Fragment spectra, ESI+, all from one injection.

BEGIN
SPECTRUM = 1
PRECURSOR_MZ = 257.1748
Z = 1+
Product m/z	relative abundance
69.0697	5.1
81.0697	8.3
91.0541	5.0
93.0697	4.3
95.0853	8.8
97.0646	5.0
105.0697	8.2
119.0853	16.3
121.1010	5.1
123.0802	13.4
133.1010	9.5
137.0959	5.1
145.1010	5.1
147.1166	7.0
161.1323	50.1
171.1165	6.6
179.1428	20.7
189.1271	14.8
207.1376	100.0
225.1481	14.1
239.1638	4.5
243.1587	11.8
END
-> Assigned ions: 207.1376 C13H19O2+, 179.1428 C12H19O+, 161.1323 C12H17+. C14H25O4+; most likely C14H24O4 as [M+H]+. No structure assigned. (p = 0.97). Retention time: 8.8 min.

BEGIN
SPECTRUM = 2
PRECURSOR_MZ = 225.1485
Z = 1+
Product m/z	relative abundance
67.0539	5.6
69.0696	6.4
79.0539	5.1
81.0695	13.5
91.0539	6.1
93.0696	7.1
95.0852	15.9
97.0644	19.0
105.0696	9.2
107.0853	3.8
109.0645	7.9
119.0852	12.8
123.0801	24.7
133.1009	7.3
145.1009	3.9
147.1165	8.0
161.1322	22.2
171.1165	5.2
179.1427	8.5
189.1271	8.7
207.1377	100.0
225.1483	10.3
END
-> Peaks explained: 207.1377 C13H19O2+, 161.1322 C12H17+, 123.0801 C8H11O+, 97.0644 C6H9O+, 95.0852 C7H11+, 81.0695 C6H9+. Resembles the [M+H-2H2O]+ spectrum of FA 18:2;O3 (m/z 293.2111); the precursor differs by -C5H8. (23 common, 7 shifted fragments) That gives C13H21O3+. Treat the relationship as a lead only. Retention time: 8.8 min.

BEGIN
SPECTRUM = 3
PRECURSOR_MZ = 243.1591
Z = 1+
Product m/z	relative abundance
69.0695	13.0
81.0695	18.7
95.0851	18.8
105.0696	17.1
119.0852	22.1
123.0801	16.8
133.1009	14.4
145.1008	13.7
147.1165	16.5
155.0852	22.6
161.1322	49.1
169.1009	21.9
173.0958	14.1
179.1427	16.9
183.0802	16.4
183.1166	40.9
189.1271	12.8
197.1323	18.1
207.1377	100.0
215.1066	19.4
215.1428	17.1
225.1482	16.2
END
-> Assigned ions: 207.1377 C13H19O2+, 161.1322 C12H17+, 155.0852 C12H11+, 119.0852 C9H11+, 95.0851 C7H11+, 81.0695 C6H9+. Composition C13H23O4+; not identified further. (p = 0.98). Retention time: 8.8 min.

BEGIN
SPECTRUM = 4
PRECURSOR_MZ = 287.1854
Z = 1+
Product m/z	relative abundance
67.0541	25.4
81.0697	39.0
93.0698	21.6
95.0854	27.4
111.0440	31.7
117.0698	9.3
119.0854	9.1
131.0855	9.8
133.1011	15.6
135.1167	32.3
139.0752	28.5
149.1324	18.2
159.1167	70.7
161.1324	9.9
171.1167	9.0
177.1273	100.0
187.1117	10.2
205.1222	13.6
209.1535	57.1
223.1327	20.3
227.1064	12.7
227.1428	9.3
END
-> Peaks explained: 209.1535 C13H21O2+, 177.1273 C12H17O+, 159.1167 C12H15+, 135.1167 C10H15+, 111.0440 C6H7O2+, 81.0697 C6H9+. C15H27O5+; most likely C15H26O5 as [M+H]+. No structure assigned. (p = 0.98). Retention time: 8.9 min.

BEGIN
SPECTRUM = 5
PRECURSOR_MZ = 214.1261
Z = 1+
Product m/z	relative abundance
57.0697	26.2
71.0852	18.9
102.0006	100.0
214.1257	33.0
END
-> Fragments: 102.0006 C3H4NOS+, 71.0852 C5H11+, 57.0697 C4H9+. Best structure, with high confidence: Octhilinone, CCCCCCCCn1sccc1=O (C11H19NOS, [M+H]+). (p = 0.97). Retention time: 8.9 min.
Candidates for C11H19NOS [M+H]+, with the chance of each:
  97% Octhilinone, CCCCCCCCn1sccc1=O
  3% none of these

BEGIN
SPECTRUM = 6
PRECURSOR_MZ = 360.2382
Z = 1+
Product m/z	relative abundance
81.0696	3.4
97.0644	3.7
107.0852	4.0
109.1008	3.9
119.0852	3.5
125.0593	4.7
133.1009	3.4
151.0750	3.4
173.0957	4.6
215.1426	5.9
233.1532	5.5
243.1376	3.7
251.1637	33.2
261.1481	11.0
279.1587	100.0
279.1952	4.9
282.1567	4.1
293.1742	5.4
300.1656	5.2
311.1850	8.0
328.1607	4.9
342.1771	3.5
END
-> Fragment formulas: 311.1850 C17H27O5+, 279.1587 C16H23O4+, 261.1481 C16H21O3+, 251.1637 C15H23O3+, 233.1532 C15H21O2+, 215.1426 C15H19O+. C18H34NO6+; most likely C18H30O6 as [M+NH4]+. No structure assigned. (p = 0.95). Retention time: 8.9 min.

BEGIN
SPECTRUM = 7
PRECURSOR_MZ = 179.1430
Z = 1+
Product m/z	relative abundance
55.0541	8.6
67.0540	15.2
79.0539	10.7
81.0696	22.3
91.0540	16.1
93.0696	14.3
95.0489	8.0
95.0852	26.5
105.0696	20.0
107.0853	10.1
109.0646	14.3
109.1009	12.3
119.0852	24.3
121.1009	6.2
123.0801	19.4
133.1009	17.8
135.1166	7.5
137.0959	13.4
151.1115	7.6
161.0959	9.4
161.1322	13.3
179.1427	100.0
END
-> Main product ions: 133.1009 C10H13+, 123.0801 C8H11O+, 119.0852 C9H11+, 105.0696 C8H9+, 95.0852 C7H11+, 81.0696 C6H9+. Composition C12H19O+; not identified further. (p = 1.00). Retention time: 8.9 min.

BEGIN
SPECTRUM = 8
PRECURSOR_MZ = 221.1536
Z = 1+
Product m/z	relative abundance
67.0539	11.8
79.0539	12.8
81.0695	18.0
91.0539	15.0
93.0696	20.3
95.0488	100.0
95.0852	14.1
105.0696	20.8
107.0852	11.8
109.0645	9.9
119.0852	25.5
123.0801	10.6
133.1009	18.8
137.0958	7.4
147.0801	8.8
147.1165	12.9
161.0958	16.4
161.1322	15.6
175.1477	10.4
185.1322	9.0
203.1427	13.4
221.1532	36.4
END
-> Main product ions: 119.0852 C9H11+, 105.0696 C8H9+, 95.0488 C6H7O+. Composition C14H21O2+; not identified further. (p = 1.00). Retention time: 8.9 min.

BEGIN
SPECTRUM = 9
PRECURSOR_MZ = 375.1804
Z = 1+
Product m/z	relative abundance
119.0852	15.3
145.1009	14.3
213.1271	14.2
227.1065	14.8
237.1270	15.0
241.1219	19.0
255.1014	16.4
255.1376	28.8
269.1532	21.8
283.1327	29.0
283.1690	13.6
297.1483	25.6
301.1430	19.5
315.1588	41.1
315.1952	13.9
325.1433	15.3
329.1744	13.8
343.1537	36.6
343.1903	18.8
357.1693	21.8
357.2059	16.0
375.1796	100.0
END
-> Composition C21H27O6+; not identified further. (p = 1.00). Retention time: 9.0 min.

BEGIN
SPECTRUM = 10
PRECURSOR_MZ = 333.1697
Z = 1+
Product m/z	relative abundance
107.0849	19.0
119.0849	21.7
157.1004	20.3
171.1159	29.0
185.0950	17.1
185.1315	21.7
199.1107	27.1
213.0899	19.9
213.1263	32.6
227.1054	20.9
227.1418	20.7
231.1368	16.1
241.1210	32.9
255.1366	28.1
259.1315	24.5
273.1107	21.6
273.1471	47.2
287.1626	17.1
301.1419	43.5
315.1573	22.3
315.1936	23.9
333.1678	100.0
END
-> Fragments: 301.1419 C18H21O4+, 273.1471 C17H21O3+. Composition C19H25O5+; not identified further. (p = 1.00). Retention time: 9.0 min.

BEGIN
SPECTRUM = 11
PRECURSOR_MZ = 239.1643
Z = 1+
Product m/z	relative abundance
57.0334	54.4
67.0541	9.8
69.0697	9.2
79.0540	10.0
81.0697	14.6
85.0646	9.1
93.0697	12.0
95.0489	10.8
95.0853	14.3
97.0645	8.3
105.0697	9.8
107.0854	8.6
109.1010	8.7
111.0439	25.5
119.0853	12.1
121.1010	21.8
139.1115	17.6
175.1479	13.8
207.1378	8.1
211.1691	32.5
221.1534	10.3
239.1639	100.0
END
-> Fragments: 211.1691 C13H23O2+, 57.0334 C3H5O+. Composition C14H23O3+; not identified further. (p = 0.99). Retention time: 9.0 min.

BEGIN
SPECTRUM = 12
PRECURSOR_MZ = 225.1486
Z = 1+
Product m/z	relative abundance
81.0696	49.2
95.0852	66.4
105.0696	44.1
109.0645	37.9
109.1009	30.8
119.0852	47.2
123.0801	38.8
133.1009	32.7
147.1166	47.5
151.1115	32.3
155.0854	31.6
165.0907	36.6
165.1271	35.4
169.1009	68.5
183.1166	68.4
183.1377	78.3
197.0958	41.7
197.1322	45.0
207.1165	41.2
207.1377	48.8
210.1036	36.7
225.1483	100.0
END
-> Assigned ions: 183.1377 C11H19O2+, 95.0852 C7H11+. Composition C13H21O3+; not identified further. (p = 1.00). Retention time: 9.0 min.

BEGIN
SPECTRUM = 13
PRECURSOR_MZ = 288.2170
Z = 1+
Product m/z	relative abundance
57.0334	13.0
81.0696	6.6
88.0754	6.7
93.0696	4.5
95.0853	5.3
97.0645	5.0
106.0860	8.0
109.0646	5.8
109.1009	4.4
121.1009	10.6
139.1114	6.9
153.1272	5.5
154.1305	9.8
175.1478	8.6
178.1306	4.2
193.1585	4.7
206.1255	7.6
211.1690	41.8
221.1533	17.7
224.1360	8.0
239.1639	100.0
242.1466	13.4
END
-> Assigned ions: 239.1639 C14H23O3+, 221.1533 C14H21O2+, 211.1690 C13H23O2+, 57.0334 C3H5O+. C15H30NO4+; most likely C15H26O4 as [M+NH4]+. No structure assigned. (p = 0.95). Retention time: 9.0 min.

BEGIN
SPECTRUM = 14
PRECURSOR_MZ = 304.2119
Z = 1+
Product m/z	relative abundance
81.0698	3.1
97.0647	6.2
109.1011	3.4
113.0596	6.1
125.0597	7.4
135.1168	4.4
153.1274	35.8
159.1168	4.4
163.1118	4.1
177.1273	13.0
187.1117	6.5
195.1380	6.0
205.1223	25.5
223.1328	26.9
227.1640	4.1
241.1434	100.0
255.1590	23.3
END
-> Assigned ions: 241.1434 C13H21O4+, 153.1274 C10H17O+. C15H30NO5+; most likely C15H26O5 as [M+NH4]+. No structure assigned. (p = 0.98). Retention time: 9.0 min.

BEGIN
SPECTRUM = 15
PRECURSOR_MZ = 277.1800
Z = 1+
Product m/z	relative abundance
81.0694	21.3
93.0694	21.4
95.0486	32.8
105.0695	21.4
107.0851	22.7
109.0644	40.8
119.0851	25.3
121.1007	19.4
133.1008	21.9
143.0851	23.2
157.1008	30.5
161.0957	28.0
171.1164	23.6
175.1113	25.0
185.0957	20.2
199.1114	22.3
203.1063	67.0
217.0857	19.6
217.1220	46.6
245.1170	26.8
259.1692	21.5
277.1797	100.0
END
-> Peaks explained: 217.1220 C14H17O2+, 203.1063 C13H15O2+, 109.0644 C7H9O+. Composition C17H25O3+; not identified further. (p = 1.00). Retention time: 9.0 min.

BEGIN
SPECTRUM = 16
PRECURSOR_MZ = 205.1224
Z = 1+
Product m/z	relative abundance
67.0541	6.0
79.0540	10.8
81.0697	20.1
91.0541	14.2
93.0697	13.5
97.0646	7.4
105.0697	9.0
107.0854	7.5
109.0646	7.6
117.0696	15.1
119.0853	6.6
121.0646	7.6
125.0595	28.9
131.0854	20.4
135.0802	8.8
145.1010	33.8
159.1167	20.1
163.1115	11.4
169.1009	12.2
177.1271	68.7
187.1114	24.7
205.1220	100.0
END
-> Main product ions: 187.1114 C13H15O+, 177.1271 C12H17O+, 145.1010 C11H13+, 125.0595 C7H9O2+. Composition C13H17O2+; not identified further. (p = 0.99) May be an in-source fragment of scan 14. Retention time: 9.0 min.

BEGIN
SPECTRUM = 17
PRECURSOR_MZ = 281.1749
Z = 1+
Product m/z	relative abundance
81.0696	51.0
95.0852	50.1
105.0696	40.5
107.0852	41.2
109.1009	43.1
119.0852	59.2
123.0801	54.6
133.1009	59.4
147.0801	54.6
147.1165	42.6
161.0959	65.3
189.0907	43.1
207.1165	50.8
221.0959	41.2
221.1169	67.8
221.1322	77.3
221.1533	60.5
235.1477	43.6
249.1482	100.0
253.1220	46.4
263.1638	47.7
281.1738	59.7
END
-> Composition C16H25O4+; not identified further. (p = 1.00). Retention time: 9.0 min.

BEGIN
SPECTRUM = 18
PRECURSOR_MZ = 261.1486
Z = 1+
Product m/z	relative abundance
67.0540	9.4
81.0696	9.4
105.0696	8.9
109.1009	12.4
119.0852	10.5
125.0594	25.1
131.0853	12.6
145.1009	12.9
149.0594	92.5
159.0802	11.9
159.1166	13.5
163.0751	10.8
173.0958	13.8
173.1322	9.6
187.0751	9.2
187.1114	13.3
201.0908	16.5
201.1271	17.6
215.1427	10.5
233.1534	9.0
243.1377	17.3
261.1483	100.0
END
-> Composition C16H21O3+; not identified further. (p = 1.00). Retention time: 9.0 min.

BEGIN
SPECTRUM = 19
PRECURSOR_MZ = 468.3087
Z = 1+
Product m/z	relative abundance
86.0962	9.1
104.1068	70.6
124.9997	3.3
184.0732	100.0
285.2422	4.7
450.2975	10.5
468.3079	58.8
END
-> Fragment formulas: 450.2975 C22H45NO6P+, 184.0732 C5H15NO4P+, 104.1068 C5H14NO+, 86.0962 C5H12N+. Lipid: LPC 14:0 (C22H46NO7P, [M+H]+). The spectrum gives chain length, not branching or attachment site. Retention time: 9.0 min.

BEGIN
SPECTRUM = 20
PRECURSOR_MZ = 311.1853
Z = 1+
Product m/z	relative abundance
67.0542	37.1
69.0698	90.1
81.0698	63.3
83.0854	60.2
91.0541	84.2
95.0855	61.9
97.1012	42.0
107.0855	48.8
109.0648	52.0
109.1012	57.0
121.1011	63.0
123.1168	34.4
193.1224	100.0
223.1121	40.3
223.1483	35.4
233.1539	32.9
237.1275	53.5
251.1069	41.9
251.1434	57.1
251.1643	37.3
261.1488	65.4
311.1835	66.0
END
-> Fragment formulas: 193.1224 C12H17O2+, 69.0698 C5H9+. Composition C17H27O5+; not identified further. (p = 0.96). Retention time: 9.0 min.

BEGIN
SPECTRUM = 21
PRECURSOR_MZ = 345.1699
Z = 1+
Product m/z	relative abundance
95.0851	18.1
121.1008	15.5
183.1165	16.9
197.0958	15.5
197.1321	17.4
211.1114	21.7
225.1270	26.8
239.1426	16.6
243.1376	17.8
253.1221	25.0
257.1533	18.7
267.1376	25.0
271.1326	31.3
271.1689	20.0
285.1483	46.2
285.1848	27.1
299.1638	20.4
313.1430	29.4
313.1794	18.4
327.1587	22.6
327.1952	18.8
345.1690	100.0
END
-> Composition C20H25O5+; not identified further. (p = 1.00). Retention time: 9.1 min.

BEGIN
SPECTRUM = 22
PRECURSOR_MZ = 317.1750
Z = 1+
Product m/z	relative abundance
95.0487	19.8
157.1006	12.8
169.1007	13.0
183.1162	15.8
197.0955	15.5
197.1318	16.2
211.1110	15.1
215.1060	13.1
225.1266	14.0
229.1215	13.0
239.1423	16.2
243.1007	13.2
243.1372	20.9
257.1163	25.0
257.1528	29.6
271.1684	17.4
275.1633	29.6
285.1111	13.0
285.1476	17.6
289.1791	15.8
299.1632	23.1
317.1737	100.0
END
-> Peaks explained: 299.1632 C19H23O3+, 275.1633 C17H23O3+, 257.1528 C17H21O2+, 257.1163 C16H17O3+, 243.1372 C16H19O2+, 95.0487 C6H7O+. Composition C19H25O4+; not identified further. (p = 1.00). Retention time: 9.1 min.

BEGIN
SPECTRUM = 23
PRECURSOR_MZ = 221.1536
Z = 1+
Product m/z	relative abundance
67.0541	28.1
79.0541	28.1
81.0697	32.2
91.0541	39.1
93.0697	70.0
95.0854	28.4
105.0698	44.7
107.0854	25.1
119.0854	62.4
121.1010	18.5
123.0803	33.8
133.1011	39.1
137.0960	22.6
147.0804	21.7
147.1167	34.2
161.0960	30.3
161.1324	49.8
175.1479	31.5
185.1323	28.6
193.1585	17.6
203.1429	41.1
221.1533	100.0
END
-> Composition C14H21O2+; not identified further. (p = 1.00). Retention time: 9.1 min.

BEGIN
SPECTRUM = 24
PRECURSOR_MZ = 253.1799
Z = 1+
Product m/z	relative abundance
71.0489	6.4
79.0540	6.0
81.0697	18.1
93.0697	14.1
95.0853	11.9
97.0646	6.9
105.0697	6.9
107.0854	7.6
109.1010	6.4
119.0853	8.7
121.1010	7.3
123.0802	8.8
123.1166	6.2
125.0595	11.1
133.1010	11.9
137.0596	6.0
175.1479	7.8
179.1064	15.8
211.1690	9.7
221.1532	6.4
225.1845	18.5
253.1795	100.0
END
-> Fragments: 225.1845 C14H25O2+, 179.1064 C11H15O2+, 81.0697 C6H9+. Composition C15H25O3+; not identified further. (p = 1.00). Retention time: 9.1 min.

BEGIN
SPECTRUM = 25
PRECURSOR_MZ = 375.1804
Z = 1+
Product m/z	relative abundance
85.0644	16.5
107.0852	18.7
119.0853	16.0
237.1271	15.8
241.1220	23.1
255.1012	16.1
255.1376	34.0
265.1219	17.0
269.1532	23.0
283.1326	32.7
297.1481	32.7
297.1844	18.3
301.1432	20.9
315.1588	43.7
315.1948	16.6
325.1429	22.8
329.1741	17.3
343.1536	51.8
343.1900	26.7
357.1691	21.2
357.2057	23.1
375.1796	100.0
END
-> Fragments: 343.1536 C20H23O5+, 315.1588 C19H23O4+, 283.1326 C18H19O3+, 255.1376 C17H19O2+. Composition C21H27O6+; not identified further. (p = 1.00). Retention time: 9.1 min.

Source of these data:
MS platform: Orbitrap Fusion Lumos
Sample: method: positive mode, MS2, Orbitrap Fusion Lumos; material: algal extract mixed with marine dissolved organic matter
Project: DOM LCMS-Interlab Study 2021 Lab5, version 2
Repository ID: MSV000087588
